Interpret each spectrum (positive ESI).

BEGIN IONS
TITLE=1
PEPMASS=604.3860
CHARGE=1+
177.1278 100 C12H17O+
263.1647 72 C16H23O3+
207.1021 71 C12H15O3+
87.0448 40 C4H7O2+
163.0757 17 C10H11O2+
121.0654 16 C8H9O+
219.1384 9 C14H19O2+
227.2009 7 C14H27O2+
255.2322 5 C16H31O2+
475.2334 3
89.0604 3
133.0861 1
END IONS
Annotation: Cc1cc(CCC(=O)OCCOCCOCCOC(=O)CCc2cc(C)c(O)c(C(C)(C)C)c2)cc(C(C)(C)C)c1O or a close isomer (C34H50O8, [M+NH4]+). Likely class: Benzene and substituted derivatives. Estimated probability 0.93. Retention 1236 s.
Possible structures for C34H50O8 [M+NH4]+ (probability): Cc1cc(CCC(=O)OCCOCCOCCOC(=O)CCc2cc(C)c(O)c(C(C)(C)C)c2)cc(C(C)(C)C)c1O (42%); other (58%)

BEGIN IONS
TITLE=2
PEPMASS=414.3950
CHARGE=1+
89.0240 100 C3H5O3+
57.0708 23 C4H9+
71.0135 17 C3H3O2+
71.0863 15 C5H11+
85.1018 15 C6H13+
341.3051 12
396.4203 6
409.7847 4
174.2086 3
80.8695 3
331.8271 3
197.1532 3
97.1019 3
87.0882 3
60.0452 3
157.8771 2
75.0619 2
END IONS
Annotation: The ion is C25H52NO3+. Estimated probability 0.91. Retention 1224 s.

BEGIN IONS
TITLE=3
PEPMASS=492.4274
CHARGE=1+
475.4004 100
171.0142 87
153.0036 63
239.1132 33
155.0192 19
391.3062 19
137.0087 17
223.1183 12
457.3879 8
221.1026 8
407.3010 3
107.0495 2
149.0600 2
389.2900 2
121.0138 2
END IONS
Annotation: Not annotated. Retention 1209 s.

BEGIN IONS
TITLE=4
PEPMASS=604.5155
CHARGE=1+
177.1278 100 C12H17O+
263.1646 69 C16H23O3+
207.1019 60 C12H15O3+
227.2009 59 C14H27O2+
255.2322 57 C16H31O2+
87.0447 38 C4H7O2+
163.0756 15 C10H11O2+
121.0652 14 C8H9O+
219.1386 10 C14H19O2+
230.9981 6
89.0603 5
133.0862 5
475.2337 3
216.9836 3
230.0011 2
215.0038 2
57.0707 1
END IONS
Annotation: Formula only (level 4): ion C34H70NO7+; adduct uncertain. Retention 1215 s.

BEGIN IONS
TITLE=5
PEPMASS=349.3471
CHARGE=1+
349.3464 100 precursor
57.0708 21 C4H9+
81.0706 21 C6H9+
97.0654 20 C6H9O+
195.1748 19 C13H23O+
95.0860 17 C7H11+
107.0860 16 C8H11+
83.0861 15 C6H11+
223.2060 14 C15H27O+
85.1018 14 C6H13+
71.0862 13 C5H11+
93.0705 12 C7H9+
167.1433 11 C11H19O+
121.1016 7 C9H13+
69.0707 7 C5H9+
67.0550 6 C5H7+
251.2371 5
109.1016 5 C8H13+
55.0551 5 C4H7+
135.1170 5 C10H15+
123.1173 4 C9H15+
149.1328 4 C11H17+
111.0805 4 C7H11O+
79.0549 4 C6H7+
177.1637 4 C13H21+
97.1016 4 C7H13+
69.0455 4
69.0344 4 C4H5O+
END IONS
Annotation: The ion is C24H45O+. Estimated probability 0.93. Retention 1218 s.

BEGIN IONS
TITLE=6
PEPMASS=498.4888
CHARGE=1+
498.4888 100 precursor
227.2009 42 C14H27O2+
255.2322 39 C16H31O2+
270.2795 24 C17H36NO+
298.3106 24 C19H40NO+
88.0763 20 C4H10NO+
57.0708 6 C4H9+
70.0659 4 C4H8N+
71.0863 4 C5H11+
85.1018 3 C6H13+
102.0920 3 C5H12NO+
106.0867 2 C4H12NO2+
95.0861 1
171.0145 1
270.2436 1
165.0910 1
83.0861 1
133.0863 1
81.0706 1
298.2735 1
END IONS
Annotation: The ion is best explained as C31H64NO3+. Retention 1222 s.

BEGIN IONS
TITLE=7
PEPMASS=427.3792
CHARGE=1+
111.0446 100 C6H7O2+
203.1280 94 C10H19O4+
129.0550 90 C6H9O3+
101.0603 74 C5H9O2+
71.0864 60 C5H11+
147.0657 38 C6H11O4+
139.1119 34 C9H15O+
57.0708 34 C4H9+
83.0499 19 C5H7O+
91.0550 18
121.1016 17
55.0550 10 C4H7+
98.9758 9
185.1178 8 C10H17O3+
111.1174 7 C8H15+
297.2435 6 C18H33O3+
97.0654 5
371.6756 5
END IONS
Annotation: Level 3: related to the [M+H]+ ion of Di(2-ethylhexyl) adipate, CCCCC(CC)COC(=O)CCCCC(=O)OCC(CC)CCCC, with +C4H8 (+56.0626 Da). Ion C26H51O4+, neutral C26H50O4. The link is tentative. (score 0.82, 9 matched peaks). Retention 1272 s.

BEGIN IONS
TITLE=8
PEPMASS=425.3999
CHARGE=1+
109.1017 100 C8H13+
155.1069 31 C9H15O2+
127.1121 17 C8H15O+
137.0963 15 C9H13O+
99.0446 8 C5H7O2+
67.0551 7 C5H7+
57.0707 5 C4H9+
113.0600 3
71.0863 2
81.0706 2
95.0862 2
71.0501 1
85.0656 1
393.3314 1
END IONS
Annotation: Ion C27H53O3+; neutral C27H52O3, RDBE 2; structure open. Retention 1229 s.

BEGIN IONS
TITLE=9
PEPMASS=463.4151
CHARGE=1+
155.0705 100 C8H11O3+
137.0599 45 C8H9O2+
109.0652 29 C7H9O+
133.1013 28 C10H13+
407.3520 25
221.1175 24
57.0707 22 C4H9+
463.4173 22 precursor
71.0862 19 C5H11+
165.0912 18 C10H13O2+
165.0547 8
85.1017 8 C6H13+
175.1122 8 C12H15O+
81.0705 7 C6H9+
95.0860 6 C7H11+
147.1173 5 C11H15+
211.1334 5 C12H19O3+
89.0603 5
95.0498 5 C6H7O+
381.8188 5
172.0351 5
69.0706 4 C5H9+
266.7690 4
274.9796 4
150.9086 4
75.0336 4
50.9415 3
END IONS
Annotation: The ion is C30H55O3+. Estimated probability 0.92. Retention 1215 s.

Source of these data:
Mass spectrometer: Q Exactive
Run type: blank
Project: Tiny Earth JGI strains Batch 1
